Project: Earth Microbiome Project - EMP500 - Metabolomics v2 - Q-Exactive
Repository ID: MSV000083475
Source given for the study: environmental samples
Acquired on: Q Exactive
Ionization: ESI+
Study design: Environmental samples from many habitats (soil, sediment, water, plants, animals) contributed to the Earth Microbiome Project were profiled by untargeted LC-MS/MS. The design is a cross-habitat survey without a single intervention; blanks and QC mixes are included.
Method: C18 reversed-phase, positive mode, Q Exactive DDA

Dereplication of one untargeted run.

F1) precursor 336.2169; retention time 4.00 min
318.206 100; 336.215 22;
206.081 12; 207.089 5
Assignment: C19H30NO4+; most likely C19H29NO4 as [M+H]+. No structure assigned. Confidence 0.98.
Peak assignments: 336.215 precursor; 318.206 C19H28NO3+ (H2O lost); 206.081 C11H12NO3+
Candidates for C19H29NO4 [M+H]+, with the chance of each: CCCCCCCCC1CCC(=O)c2[nH]c(CO)c(OC)c(=O)c21 (0.07); COc1c(C)[nH]c2c(c1=O)C(CCCCCCC(C)O)CCC2=O (in silico) (0.06); other (0.87)

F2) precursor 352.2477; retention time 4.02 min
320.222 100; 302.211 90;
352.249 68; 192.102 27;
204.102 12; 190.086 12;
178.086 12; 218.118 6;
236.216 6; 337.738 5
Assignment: C20H34NO4+; most likely C20H33NO4 as [M+H]+. No structure assigned. Confidence 0.95.
Peak assignments: 352.249 precursor; 320.222 C19H30NO3+ (CH4O lost); 302.211 C19H28NO2+ (CH6O2 lost); 192.102 C11H14NO2+; 190.086 C11H12NO2+; 178.086 C10H12NO2+

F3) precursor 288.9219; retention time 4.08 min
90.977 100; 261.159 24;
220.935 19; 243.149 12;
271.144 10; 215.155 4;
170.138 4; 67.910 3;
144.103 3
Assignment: Unknown.

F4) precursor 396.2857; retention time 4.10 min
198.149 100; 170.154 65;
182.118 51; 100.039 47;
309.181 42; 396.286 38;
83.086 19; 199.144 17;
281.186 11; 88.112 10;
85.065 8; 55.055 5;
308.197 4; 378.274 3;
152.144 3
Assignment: C21H38N3O4+; most likely C21H37N3O4 as [M+H]+. No structure assigned. Confidence 0.72.
Peak assignments: 396.286 precursor; 309.181 C16H25N2O4+ (C5H13N lost); 281.186 C15H25N2O3+; 199.144 C10H19N2O2+; 198.149 C11H20NO2+; 182.118 C10H16NO2+; 170.154 C10H20NO+; 100.039 C4H6NO2+; 88.112 C5H14N+; 85.065 C5H9O+; 83.086 C6H11+; 55.055 C4H7+

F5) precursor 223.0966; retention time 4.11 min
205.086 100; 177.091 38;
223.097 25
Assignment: C12H15O4+; most likely C12H14O4 as [M+H]+. No structure assigned. Confidence 0.98.
Peak assignments: 223.097 precursor; 205.086 C12H13O3+ (H2O lost); 177.091 C11H13O2+ (CH2O2 lost)

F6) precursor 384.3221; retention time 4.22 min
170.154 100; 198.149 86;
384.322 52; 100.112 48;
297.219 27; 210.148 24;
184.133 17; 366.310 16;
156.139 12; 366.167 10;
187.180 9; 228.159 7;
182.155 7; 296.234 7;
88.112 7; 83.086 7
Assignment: C21H42N3O3+; most likely C21H41N3O3 as [M+H]+. No structure assigned. Confidence 0.96.
Peak assignments: 384.322 precursor; 366.310 C21H40N3O2+ (H2O lost); 296.234 C16H30N3O2+ (C5H12O lost); 228.159 C12H22NO3+; 210.148 C12H20NO2+; 198.149 C11H20NO2+; 187.180 C10H23N2O+; 184.133 C10H18NO2+; 182.155 C11H20NO+; 170.154 C10H20NO+; 156.139 C9H18NO+; 100.112 C6H14N+; 88.112 C5H14N+; 83.086 C6H11+

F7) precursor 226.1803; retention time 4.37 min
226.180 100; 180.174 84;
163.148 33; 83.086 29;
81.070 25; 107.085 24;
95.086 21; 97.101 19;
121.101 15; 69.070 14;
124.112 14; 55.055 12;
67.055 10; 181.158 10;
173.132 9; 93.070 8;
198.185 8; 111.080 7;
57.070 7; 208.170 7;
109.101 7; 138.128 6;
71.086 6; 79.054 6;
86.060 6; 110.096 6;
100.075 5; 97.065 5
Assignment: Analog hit: FA 13:1;O2 | [M+H-H2O]+ | delta -0.9840 | +HN -O. Ion formula C13H24NO2+. Most simply O replaced by NH (such as acid to amide), position undetermined. The link is tentative.
Peak assignments: 226.180 precursor; 181.158 C12H21O+ (CH3NO lost); 180.174 C12H22N+ (CH2O2 lost); 163.148 C12H19+ (CH5NO2 lost); 138.128 C9H16N+ (C4H8O2 lost); 124.112 C8H14N+; 121.101 C9H13+; 111.080 C7H11O+; 110.096 C7H12N+; 109.101 C8H13+; 107.085 C8H11+; 100.075 C5H10NO+; 97.101 C7H13+; 97.065 C6H9O+; 95.086 C7H11+; 93.070 C7H9+; 83.086 C6H11+; 81.070 C6H9+; 79.054 C6H7+; 71.086 C5H11+; 69.070 C5H9+; 67.055 C5H7+; 57.070 C4H9+; 55.055 C4H7+

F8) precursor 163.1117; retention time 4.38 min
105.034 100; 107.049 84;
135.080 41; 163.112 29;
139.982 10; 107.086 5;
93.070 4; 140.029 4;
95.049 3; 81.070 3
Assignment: Ion formula C11H15O+; adduct and structure open. Confidence 1.00.
Peak assignments: 163.112 precursor; 135.080 C9H11O+ (C2H4 lost); 107.086 C8H11+ (C3H4O lost); 107.049 C7H7O+ (C4H8 lost); 105.034 C7H5O+ (C4H10 lost); 93.070 C7H9+ (C4H6O lost)

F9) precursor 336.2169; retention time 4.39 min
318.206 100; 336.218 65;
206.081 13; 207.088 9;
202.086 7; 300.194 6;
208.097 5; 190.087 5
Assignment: C19H30NO4+; most likely C19H29NO4 as [M+H]+. No structure assigned. Confidence 0.97.
Peak assignments: 336.218 precursor; 318.206 C19H28NO3+ (H2O lost); 208.097 C11H14NO3+; 206.081 C11H12NO3+; 190.087 C11H12NO2+
Candidates for C19H29NO4 [M+H]+, with the chance of each: CCCCCCCCC1CCC(=O)c2[nH]c(CO)c(OC)c(=O)c21 (0.07); COc1c(C)[nH]c2c(c1=O)C(CCCCCCC(C)O)CCC2=O (in silico) (0.06); other (0.87)

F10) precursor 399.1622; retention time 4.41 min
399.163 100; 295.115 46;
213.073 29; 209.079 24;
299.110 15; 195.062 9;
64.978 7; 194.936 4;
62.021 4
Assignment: C17H28NaO9+; most likely C17H28O9 as [M+Na]+. No structure assigned. Class: Carboxylic acids and derivatives. Confidence 0.99.
Peak assignments: 399.163 precursor; 299.110 C12H20NaO7+; 295.115 C13H20NaO6+; 213.073 C8H14NaO5+; 209.079 C9H14NaO4+; 195.062 C8H12NaO4+
Candidates for C17H28O9 [M+Na]+, with the chance of each: COC(=O)CC(C)OC(=O)CC(C)OC(=O)CC(C)OC(=O)CC(C)O (in silico) (0.20); other (0.80)

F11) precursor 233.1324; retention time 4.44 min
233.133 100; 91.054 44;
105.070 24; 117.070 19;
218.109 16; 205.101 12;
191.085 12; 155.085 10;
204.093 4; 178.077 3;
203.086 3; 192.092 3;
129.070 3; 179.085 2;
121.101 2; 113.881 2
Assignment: Ion formula C18H17+; adduct and structure open. Confidence 1.00.
Peak assignments: 233.133 precursor; 218.109 C17H14+•; 205.101 C16H13+ (C2H4 lost); 203.086 C16H11+ (C2H6 lost); 191.085 C15H11+ (C3H6 lost); 179.085 C14H11+ (C4H6 lost); 155.085 C12H11+ (C6H6 lost); 129.070 C10H9+; 117.070 C9H9+; 105.070 C8H9+; 91.054 C7H7+

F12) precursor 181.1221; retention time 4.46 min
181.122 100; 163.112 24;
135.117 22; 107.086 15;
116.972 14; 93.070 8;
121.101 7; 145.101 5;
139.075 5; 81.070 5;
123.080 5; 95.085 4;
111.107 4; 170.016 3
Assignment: Dihydroactinidiolide, C11H16O2, [M+H]+, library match (level 2). SMILES O1C(=O)C=C2C(C)(C)CCCC12C. (Organoheterocyclic compounds > Benzofurans).
Peak assignments: 181.122 precursor; 163.112 C11H15O+ (H2O lost); 145.101 C11H13+ (2 H2O lost); 139.075 C8H11O2+ (C3H6 lost); 135.117 C10H15+ (CH2O2 lost); 123.080 C8H11O+ (C3H6O lost); 121.101 C9H13+ (C2H4O2 lost); 107.086 C8H11+ (C3H6O2 lost); 95.085 C7H11+ (C4H6O2 lost); 93.070 C7H9+ (C4H8O2 lost); 81.070 C6H9+

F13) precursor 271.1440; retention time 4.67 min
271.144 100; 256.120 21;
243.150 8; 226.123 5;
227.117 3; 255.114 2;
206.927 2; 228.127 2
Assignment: C16H19N2O2+; most likely C16H18N2O2 as [M+H]+. No structure assigned. Confidence 0.73.
Peak assignments: 271.144 precursor; 256.120 C15H16N2O2+•; 255.114 C15H15N2O2+ (CH4 lost); 243.150 C15H19N2O+ (CO lost); 226.123 C15H16NO+ (CH3NO lost)

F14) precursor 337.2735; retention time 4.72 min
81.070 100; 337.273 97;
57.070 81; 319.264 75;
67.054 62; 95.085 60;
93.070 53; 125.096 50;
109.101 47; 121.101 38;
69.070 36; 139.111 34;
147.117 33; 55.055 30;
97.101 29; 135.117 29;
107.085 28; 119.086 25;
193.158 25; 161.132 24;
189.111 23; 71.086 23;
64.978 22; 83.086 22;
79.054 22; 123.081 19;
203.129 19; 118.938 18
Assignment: Ion formula C21H37O3+; adduct and structure open. Confidence 0.97.
Peak assignments: 337.273 precursor; 319.264 C21H35O2+ (H2O lost); 193.158 C13H21O+; 161.132 C12H17+; 147.117 C11H15+; 139.111 C9H15O+; 135.117 C10H15+; 125.096 C8H13O+; 123.081 C8H11O+; 121.101 C9H13+; 119.086 C9H11+; 109.101 C8H13+; 107.085 C8H11+; 97.101 C7H13+; 95.085 C7H11+; 93.070 C7H9+; 83.086 C6H11+; 81.070 C6H9+; 79.054 C6H7+; 71.086 C5H11+; 69.070 C5H9+; 67.054 C5H7+; 57.070 C4H9+; 55.055 C4H7+

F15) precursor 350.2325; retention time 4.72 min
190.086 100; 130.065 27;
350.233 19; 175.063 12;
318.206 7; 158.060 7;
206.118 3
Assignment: Ion formula C20H32NO4+; adduct and structure open. Confidence 0.98.
Peak assignments: 350.233 precursor; 318.206 C19H28NO3+ (CH4O lost); 190.086 C11H12NO2+; 175.063 C10H9NO2+•; 158.060 C10H8NO+; 130.065 C9H8N+

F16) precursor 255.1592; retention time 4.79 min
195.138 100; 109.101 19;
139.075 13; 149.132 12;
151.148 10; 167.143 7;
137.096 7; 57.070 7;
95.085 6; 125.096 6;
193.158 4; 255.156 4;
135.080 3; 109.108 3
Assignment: C14H23O4+; most likely C14H22O4 as [M+H]+. No structure assigned. Confidence 0.91.
Peak assignments: 255.156 precursor; 195.138 C12H19O2+ (C2H4O2 lost); 193.158 C13H21O+ (CH2O3 lost); 167.143 C11H19O+ (C3H4O3 lost); 151.148 C11H19+; 149.132 C11H17+; 139.075 C8H11O2+; 137.096 C9H13O+; 125.096 C8H13O+; 109.101 C8H13+; 95.085 C7H11+; 57.070 C4H9+

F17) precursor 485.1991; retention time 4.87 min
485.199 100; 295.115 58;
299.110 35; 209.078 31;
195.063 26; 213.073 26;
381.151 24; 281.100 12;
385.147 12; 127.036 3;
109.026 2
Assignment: C21H34NaO11+; most likely C21H34O11 as [M+Na]+. No structure assigned. Class: Carboxylic acids and derivatives. Confidence 1.00.
Peak assignments: 485.199 precursor; 385.147 C16H26NaO9+; 381.151 C17H26NaO8+; 299.110 C12H20NaO7+; 295.115 C13H20NaO6+; 281.100 C12H18NaO6+; 213.073 C8H14NaO5+; 209.078 C9H14NaO4+; 195.063 C8H12NaO4+; 127.036 C4H8NaO3+; 109.026 C4H6NaO2+
Candidates for C21H34O11 [M+Na]+, with the chance of each: COC(=O)CC(C)OC(=O)CC(C)OC(=O)CC(C)OC(=O)CC(C)OC(=O)CC(C)O (in silico) (0.23); other (0.77)

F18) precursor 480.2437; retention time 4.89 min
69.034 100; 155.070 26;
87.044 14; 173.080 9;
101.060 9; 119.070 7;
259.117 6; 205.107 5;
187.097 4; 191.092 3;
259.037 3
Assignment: C21H38NO11+; most likely C21H34O11 as [M+NH4]+. No structure assigned. Class: Carboxylic acids and derivatives. Confidence 0.99.
Peak assignments: 259.117 C12H19O6+; 205.107 C9H17O5+; 187.097 C9H15O4+; 173.080 C8H13O4+; 155.070 C8H11O3+; 119.070 C5H11O3+; 101.060 C5H9O2+; 87.044 C4H7O2+; 69.034 C4H5O+
Candidates for C21H34O11 [M+NH4]+, with the chance of each: COC(=O)CC(C)OC(=O)CC(C)OC(=O)CC(C)OC(=O)CC(C)OC(=O)CC(C)O (in silico) (0.20); other (0.80)

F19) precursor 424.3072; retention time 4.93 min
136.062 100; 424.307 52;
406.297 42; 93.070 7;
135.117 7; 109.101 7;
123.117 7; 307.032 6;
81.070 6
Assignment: C25H38N5O+; most likely C25H37N5O as [M+H]+. No structure assigned. Confidence 0.78.
Peak assignments: 424.307 precursor; 406.297 C25H36N5+ (H2O lost); 136.062 C5H6N5+; 135.117 C10H15+; 123.117 C9H15+; 109.101 C8H13+; 93.070 C7H9+; 81.070 C6H9+
Candidates for C25H37N5O [M+H]+, with the chance of each: C=C1CCCC2C1(C)CCC(C)C2(C)CCC1(C)CCn2cnc3ncnc(c32)N1O (0.42); other (0.58)

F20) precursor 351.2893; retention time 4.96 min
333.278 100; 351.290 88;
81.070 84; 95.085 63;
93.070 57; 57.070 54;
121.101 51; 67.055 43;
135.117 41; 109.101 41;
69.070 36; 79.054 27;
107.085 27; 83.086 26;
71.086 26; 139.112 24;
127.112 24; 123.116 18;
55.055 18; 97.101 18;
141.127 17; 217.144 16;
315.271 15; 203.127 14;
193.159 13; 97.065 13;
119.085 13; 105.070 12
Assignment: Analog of FA 18:2;O; mass difference +54.0470, +C4H6. Formula C22H38O3, [M+H]+. The link is tentative.
Peak assignments: 351.290 precursor; 333.278 C22H37O2+ (H2O lost); 193.159 C13H21O+; 139.112 C9H15O+; 135.117 C10H15+; 123.116 C9H15+; 121.101 C9H13+; 119.085 C9H11+; 109.101 C8H13+; 107.085 C8H11+; 105.070 C8H9+; 97.101 C7H13+; 97.065 C6H9O+; 95.085 C7H11+; 93.070 C7H9+; 83.086 C6H11+; 81.070 C6H9+; 79.054 C6H7+; 71.086 C5H11+; 69.070 C5H9+; 67.055 C5H7+; 57.070 C4H9+; 55.055 C4H7+

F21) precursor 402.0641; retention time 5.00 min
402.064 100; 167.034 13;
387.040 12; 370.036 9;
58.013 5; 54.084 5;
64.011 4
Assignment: No annotation.

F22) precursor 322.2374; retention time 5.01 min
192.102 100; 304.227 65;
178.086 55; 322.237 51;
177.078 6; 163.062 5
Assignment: C19H32NO3+; most likely C19H31NO3 as [M+H]+. No structure assigned. Confidence 0.99.
Peak assignments: 322.237 precursor; 304.227 C19H30NO2+ (H2O lost); 192.102 C11H14NO2+; 178.086 C10H12NO2+
